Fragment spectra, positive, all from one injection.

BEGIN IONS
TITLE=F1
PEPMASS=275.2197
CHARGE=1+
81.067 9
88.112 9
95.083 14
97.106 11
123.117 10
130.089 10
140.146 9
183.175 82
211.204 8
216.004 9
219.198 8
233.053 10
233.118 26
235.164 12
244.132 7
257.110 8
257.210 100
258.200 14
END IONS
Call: Lipid MG 12:0 (C15H30O4, [M+H]+); chains and positions are not fixed. Confidence 1.00. Eluted at 349 s.
Peak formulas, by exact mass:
257.210 C15H29O3+ loss of H2O
211.204 C14H27O+ loss of CH2O2 + H2O
183.175 C12H23O+ loss of C3H8O3
123.117 C9H15+

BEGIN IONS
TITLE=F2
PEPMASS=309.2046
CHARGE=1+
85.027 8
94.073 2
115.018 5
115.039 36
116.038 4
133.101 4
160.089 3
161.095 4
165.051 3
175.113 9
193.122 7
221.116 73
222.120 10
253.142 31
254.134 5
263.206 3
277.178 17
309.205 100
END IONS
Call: C18H29O4+; most likely C18H28O4 as [M+H]+. No structure assigned. Confidence 0.90. Eluted at 355 s.
Peak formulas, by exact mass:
309.205 precursor
277.178 C17H25O3+ loss of CH4O
253.142 C14H21O4+ loss of C4H8
221.116 C13H17O3+ loss of C5H12O
193.122 C12H17O2+
175.113 C12H15O+
161.095 C11H13O+
133.101 C10H13+
115.039 C5H7O3+
85.027 C4H5O2+

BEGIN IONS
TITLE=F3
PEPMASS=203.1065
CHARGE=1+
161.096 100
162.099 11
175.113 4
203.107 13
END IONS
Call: Composition C13H15O2+; not identified further. Confidence 0.98. Eluted at 367 s.
Peak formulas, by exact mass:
203.107 precursor
175.113 C12H15O+ loss of CO
161.096 C11H13O+ loss of C2H2O

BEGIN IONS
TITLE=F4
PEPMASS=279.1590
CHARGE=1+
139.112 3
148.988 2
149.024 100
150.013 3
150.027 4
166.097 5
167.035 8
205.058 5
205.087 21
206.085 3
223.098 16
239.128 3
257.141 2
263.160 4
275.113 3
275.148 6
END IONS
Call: C16H23O4+; most likely C16H22O4 as [M+H]+. No structure assigned. Class: Benzene and substituted derivatives. Confidence 0.97. Eluted at 377 s.
Peak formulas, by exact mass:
223.098 C12H15O4+ loss of C4H8
205.087 C12H13O3+ loss of C4H10O
167.035 C8H7O4+
149.024 C8H5O3+

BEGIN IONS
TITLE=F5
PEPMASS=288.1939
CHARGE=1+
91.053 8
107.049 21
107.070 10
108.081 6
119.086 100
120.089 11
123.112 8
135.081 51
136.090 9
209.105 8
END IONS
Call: C18H26NO2+; most likely C18H22O2 as [M+NH4]+. No structure assigned. Class: Benzene and substituted derivatives. Confidence 0.96. Eluted at 416 s.
Structure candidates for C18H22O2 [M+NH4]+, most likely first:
Dicumyl peroxide, CC(C)(OOC(C)(C)c1ccccc1)c1ccccc1: 0.10
none of these: 0.90
Peak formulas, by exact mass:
135.081 C9H11O+
119.086 C9H11+
107.049 C7H7O+
91.053 C7H7+

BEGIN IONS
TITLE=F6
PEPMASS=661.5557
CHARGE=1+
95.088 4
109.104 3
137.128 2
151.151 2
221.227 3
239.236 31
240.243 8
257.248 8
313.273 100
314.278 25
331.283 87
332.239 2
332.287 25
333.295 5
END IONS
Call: Composition C38H77O8+; not identified further. Class: Glycerolipids. Confidence 1.00. Eluted at 434 s.
Peak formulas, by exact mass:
331.283 C19H39O4+
313.273 C19H37O3+
257.248 C16H33O2+
239.236 C16H31O+

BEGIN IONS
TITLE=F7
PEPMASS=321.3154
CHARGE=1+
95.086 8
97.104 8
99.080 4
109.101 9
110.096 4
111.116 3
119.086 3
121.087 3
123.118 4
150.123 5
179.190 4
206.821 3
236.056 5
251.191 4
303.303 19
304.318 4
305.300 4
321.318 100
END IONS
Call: Composition C22H41O+; not identified further. Confidence 0.94. Eluted at 507 s.
Peak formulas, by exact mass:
321.318 precursor
303.303 C22H39+ loss of H2O
123.118 C9H15+
119.086 C9H11+
111.116 C8H15+
109.101 C8H13+
99.080 C6H11O+
95.086 C7H11+

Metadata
Source: Staphylococcus hominis
MS platform: maXis
Sample metadata: material: bacterial culture supernatant extract; extract: methanol; medium: Tryptic Soy Broth; setting: healthy human skin isolate
Project: Staphylococcus healthy skin isolates
MassIVE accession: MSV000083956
